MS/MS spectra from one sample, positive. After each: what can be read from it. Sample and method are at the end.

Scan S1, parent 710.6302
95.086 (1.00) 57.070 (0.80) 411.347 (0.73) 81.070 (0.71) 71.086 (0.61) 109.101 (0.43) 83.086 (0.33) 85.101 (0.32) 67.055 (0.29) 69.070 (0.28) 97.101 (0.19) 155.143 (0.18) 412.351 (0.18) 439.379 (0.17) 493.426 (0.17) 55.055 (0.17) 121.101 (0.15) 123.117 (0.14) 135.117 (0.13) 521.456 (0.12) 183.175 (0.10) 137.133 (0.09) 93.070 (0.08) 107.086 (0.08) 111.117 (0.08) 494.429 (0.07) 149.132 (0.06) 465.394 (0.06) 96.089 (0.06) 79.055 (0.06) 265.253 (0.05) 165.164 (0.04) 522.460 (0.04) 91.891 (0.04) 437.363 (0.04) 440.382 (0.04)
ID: Ion C43H84NO6+, likely [M+NH4]+ of C43H80O6; structure open. Likely class: Glycerolipids. RT 7.7 min.
Peak formulas, by exact mass: 55.055 C4H7+ | 57.070 C4H9+ | 67.055 C5H7+ | 69.070 C5H9+ | 71.086 C5H11+ | 79.055 C6H7+ | 81.070 C6H9+ | 83.086 C6H11+ | 85.101 C6H13+ | 93.070 C7H9+ | 95.086 C7H11+ | 97.101 C7H13+ | 107.086 C8H11+ | 109.101 C8H13+ | 111.117 C8H15+ | 121.101 C9H13+ | 123.117 C9H15+ | 135.117 C10H15+ | 137.133 C10H17+ | 149.132 C11H17+ | 155.143 C10H19O+ | 165.164 C12H21+ | 183.175 C12H23O+ | 265.253 C18H33O+ | 411.347 C25H47O4+ | 439.379 C27H51O4+ | 465.394 C29H53O4+ | 493.426 C31H57O4+ | 521.456 C33H61O4+

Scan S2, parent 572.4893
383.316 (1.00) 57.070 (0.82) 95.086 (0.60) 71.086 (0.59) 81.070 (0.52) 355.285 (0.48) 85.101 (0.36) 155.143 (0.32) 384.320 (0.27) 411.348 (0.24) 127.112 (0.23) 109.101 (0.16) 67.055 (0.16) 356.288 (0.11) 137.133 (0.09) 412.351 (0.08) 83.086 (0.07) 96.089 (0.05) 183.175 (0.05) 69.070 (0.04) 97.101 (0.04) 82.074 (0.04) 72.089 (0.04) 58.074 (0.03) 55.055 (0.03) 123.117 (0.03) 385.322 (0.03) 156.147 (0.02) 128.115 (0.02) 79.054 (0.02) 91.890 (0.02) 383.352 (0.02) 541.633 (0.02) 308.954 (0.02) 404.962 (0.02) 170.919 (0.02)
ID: triacylglycerol; TG 30:0; C33H62O6; [M+NH4]+. RT 7.9 min.
Peak formulas, by exact mass: 57.070 C4H9+ | 67.055 C5H7+ | 69.070 C5H9+ | 71.086 C5H11+ | 81.070 C6H9+ | 83.086 C6H11+ | 85.101 C6H13+ | 95.086 C7H11+ | 97.101 C7H13+ | 109.101 C8H13+ | 127.112 C8H15O+ | 137.133 C10H17+ | 155.143 C10H19O+ | 183.175 C12H23O+ | 355.285 C21H39O4+ | 383.316 C23H43O4+ | 411.348 C25H47O4+

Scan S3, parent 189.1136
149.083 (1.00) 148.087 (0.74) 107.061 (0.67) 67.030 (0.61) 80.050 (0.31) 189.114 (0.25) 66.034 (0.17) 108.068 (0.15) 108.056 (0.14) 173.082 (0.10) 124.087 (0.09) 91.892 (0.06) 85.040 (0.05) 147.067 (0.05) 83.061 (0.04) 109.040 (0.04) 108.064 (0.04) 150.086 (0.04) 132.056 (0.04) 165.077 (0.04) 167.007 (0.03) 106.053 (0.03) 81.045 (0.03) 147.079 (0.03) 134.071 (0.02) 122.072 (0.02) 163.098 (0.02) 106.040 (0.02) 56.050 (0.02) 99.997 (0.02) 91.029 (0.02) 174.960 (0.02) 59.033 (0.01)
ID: The ion is C10H13N4+. RT 7.9 min.
Peak formulas, by exact mass: 66.034 C4H4N+ | 67.030 C3H3N2+ | 80.050 C5H6N+ | 83.061 C4H7N2+ | 107.061 C6H7N2+ (C4H6N2 lost) | 108.056 C5H6N3+ (C5H7N lost) | 108.068 C6H8N2+• | 124.087 C6H10N3+ (C4H3N lost) | 147.067 C7H7N4+ (C3H6 lost) | 148.087 C8H10N3+ (C2H3N lost) | 149.083 C7H9N4+ (C3H4 lost) | 173.082 C9H9N4+ (CH4 lost) | 189.114 C10H13N4+ precursor

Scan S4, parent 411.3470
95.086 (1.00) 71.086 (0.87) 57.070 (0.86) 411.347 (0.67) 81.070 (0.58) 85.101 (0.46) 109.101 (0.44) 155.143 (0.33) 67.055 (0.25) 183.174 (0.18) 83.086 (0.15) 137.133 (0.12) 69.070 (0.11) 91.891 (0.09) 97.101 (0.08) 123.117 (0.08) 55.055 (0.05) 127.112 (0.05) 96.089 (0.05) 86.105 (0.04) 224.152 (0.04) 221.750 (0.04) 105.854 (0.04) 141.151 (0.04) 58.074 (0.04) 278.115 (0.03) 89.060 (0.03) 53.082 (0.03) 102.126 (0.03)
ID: The ion is C25H47O4+. May be an in-source fragment. RT 8.0 min.
Peak formulas, by exact mass: 55.055 C4H7+ | 57.070 C4H9+ | 67.055 C5H7+ | 69.070 C5H9+ | 71.086 C5H11+ | 81.070 C6H9+ | 83.086 C6H11+ | 85.101 C6H13+ | 95.086 C7H11+ | 97.101 C7H13+ | 109.101 C8H13+ | 123.117 C9H15+ | 127.112 C8H15O+ | 137.133 C10H17+ | 155.143 C10H19O+ | 183.174 C12H23O+ | 411.347 C25H47O4+ precursor

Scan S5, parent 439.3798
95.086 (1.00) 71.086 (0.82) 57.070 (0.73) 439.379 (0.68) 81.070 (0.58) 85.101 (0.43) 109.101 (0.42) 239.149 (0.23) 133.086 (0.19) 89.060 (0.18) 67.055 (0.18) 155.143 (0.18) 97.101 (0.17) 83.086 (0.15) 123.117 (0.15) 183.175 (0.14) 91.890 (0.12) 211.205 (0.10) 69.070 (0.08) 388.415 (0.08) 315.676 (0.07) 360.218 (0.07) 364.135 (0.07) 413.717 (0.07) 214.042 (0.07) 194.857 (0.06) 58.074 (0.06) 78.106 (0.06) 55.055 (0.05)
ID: Ion C27H51O4+, likely [M+H-H2O]+ of C27H52O5; structure open. RT 8.0 min.
Peak formulas, by exact mass: 55.055 C4H7+ | 57.070 C4H9+ | 67.055 C5H7+ | 69.070 C5H9+ | 71.086 C5H11+ | 81.070 C6H9+ | 83.086 C6H11+ | 85.101 C6H13+ | 95.086 C7H11+ | 97.101 C7H13+ | 109.101 C8H13+ | 123.117 C9H15+ | 155.143 C10H19O+ | 183.175 C12H23O+ | 211.205 C14H27O+ | 439.379 C27H51O4+ precursor

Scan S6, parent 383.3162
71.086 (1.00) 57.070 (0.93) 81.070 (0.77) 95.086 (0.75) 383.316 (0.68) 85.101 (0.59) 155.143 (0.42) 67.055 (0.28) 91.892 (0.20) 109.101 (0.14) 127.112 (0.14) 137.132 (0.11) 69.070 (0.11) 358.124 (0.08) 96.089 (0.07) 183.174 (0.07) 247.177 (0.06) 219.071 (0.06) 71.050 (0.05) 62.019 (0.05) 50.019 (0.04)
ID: The ion is C23H43O4+. Likely class: Glycerolipids. May be an in-source fragment. RT 8.0 min.
Peak formulas, by exact mass: 57.070 C4H9+ | 67.055 C5H7+ | 69.070 C5H9+ | 71.050 C4H7O+ | 71.086 C5H11+ | 81.070 C6H9+ | 85.101 C6H13+ | 95.086 C7H11+ | 109.101 C8H13+ | 127.112 C8H15O+ | 137.132 C10H17+ | 155.143 C10H19O+ | 183.174 C12H23O+ | 383.316 C23H43O4+ precursor

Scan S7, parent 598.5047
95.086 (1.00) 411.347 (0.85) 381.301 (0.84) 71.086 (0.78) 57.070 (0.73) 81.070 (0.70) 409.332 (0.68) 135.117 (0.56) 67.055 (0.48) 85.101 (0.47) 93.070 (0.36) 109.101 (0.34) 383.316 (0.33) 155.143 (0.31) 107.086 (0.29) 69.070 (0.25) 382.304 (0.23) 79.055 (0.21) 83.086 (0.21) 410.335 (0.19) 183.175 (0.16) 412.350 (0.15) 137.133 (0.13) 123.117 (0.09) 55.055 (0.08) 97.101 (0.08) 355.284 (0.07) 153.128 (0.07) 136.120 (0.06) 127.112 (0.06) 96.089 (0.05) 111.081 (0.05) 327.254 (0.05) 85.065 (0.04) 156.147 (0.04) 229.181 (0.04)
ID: Level 3: TG 32:1 | C35H64O6 | [M+NH4]+. RT 8.0 min.
Peak formulas, by exact mass: 55.055 C4H7+ | 57.070 C4H9+ | 67.055 C5H7+ | 69.070 C5H9+ | 71.086 C5H11+ | 79.055 C6H7+ | 81.070 C6H9+ | 83.086 C6H11+ | 85.065 C5H9O+ | 85.101 C6H13+ | 93.070 C7H9+ | 95.086 C7H11+ | 97.101 C7H13+ | 107.086 C8H11+ | 109.101 C8H13+ | 111.081 C7H11O+ | 123.117 C9H15+ | 127.112 C8H15O+ | 135.117 C10H15+ | 137.133 C10H17+ | 153.128 C10H17O+ | 155.143 C10H19O+ | 183.175 C12H23O+ | 327.254 C19H35O4+ | 355.284 C21H39O4+ | 381.301 C23H41O4+ | 383.316 C23H43O4+ | 409.332 C25H45O4+ | 411.347 C25H47O4+

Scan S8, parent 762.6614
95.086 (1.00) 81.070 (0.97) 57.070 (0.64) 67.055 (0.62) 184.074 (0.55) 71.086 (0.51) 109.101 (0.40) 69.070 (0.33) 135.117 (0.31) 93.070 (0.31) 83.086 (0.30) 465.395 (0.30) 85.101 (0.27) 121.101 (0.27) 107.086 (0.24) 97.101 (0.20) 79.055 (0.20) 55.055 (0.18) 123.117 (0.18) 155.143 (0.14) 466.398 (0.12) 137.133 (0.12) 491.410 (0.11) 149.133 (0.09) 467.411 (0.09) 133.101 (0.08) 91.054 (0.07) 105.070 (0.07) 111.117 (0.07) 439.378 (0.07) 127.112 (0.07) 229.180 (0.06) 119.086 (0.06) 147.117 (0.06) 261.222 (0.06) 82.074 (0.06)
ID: triacylglycerol; TG 44:3; C47H84O6; [M+NH4]+. RT 8.1 min.
Peak formulas, by exact mass: 55.055 C4H7+ | 57.070 C4H9+ | 67.055 C5H7+ | 69.070 C5H9+ | 71.086 C5H11+ | 79.055 C6H7+ | 81.070 C6H9+ | 83.086 C6H11+ | 85.101 C6H13+ | 91.054 C7H7+ | 93.070 C7H9+ | 95.086 C7H11+ | 97.101 C7H13+ | 105.070 C8H9+ | 107.086 C8H11+ | 109.101 C8H13+ | 111.117 C8H15+ | 119.086 C9H11+ | 121.101 C9H13+ | 123.117 C9H15+ | 127.112 C8H15O+ | 133.101 C10H13+ | 135.117 C10H15+ | 137.133 C10H17+ | 147.117 C11H15+ | 149.133 C11H17+ | 155.143 C10H19O+ | 229.180 C13H25O3+ | 261.222 C18H29O+ | 439.378 C27H51O4+ | 465.395 C29H53O4+ | 467.411 C29H55O4+ | 491.410 C31H55O4+

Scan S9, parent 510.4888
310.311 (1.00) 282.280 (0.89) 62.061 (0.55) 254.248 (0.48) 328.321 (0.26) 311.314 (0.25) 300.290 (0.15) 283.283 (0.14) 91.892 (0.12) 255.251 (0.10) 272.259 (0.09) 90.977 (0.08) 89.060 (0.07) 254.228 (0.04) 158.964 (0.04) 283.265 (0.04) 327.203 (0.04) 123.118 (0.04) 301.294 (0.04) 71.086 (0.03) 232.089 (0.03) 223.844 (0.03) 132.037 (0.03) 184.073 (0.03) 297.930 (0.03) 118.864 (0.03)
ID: The ion is C32H64NO3+. RT 8.2 min.
Peak formulas, by exact mass: 62.061 C2H8NO+ | 254.248 C16H32NO+ | 272.259 C16H34NO2+ | 282.280 C18H36NO+ | 300.290 C18H38NO2+ | 310.311 C20H40NO+ | 328.321 C20H42NO2+

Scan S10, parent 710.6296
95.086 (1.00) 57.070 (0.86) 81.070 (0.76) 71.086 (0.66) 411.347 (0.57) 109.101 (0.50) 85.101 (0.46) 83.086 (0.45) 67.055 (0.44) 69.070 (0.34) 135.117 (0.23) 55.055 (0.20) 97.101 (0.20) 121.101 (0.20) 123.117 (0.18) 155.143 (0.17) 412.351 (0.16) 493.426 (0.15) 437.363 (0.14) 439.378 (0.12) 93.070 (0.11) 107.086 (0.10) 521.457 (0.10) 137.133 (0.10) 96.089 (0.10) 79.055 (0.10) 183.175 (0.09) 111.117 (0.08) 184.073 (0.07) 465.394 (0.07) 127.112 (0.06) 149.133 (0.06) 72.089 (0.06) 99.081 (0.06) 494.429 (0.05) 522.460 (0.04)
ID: Ion C43H84NO6+, likely [M+NH4]+ of C43H80O6; structure open. Likely class: Glycerolipids. RT 8.2 min.
Peak formulas, by exact mass: 55.055 C4H7+ | 57.070 C4H9+ | 67.055 C5H7+ | 69.070 C5H9+ | 71.086 C5H11+ | 79.055 C6H7+ | 81.070 C6H9+ | 83.086 C6H11+ | 85.101 C6H13+ | 93.070 C7H9+ | 95.086 C7H11+ | 97.101 C7H13+ | 99.081 C6H11O+ | 107.086 C8H11+ | 109.101 C8H13+ | 111.117 C8H15+ | 121.101 C9H13+ | 123.117 C9H15+ | 127.112 C8H15O+ | 135.117 C10H15+ | 137.133 C10H17+ | 149.133 C11H17+ | 155.143 C10H19O+ | 183.175 C12H23O+ | 411.347 C25H47O4+ | 437.363 C27H49O4+ | 439.378 C27H51O4+ | 465.394 C29H53O4+ | 493.426 C31H57O4+ | 521.457 C33H61O4+

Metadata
MS platform: Q Exactive
Sample: run type: blank; method: C18 positive mode DDA Q Exactive
Title: Maternal Infant Mouse Antibiotics
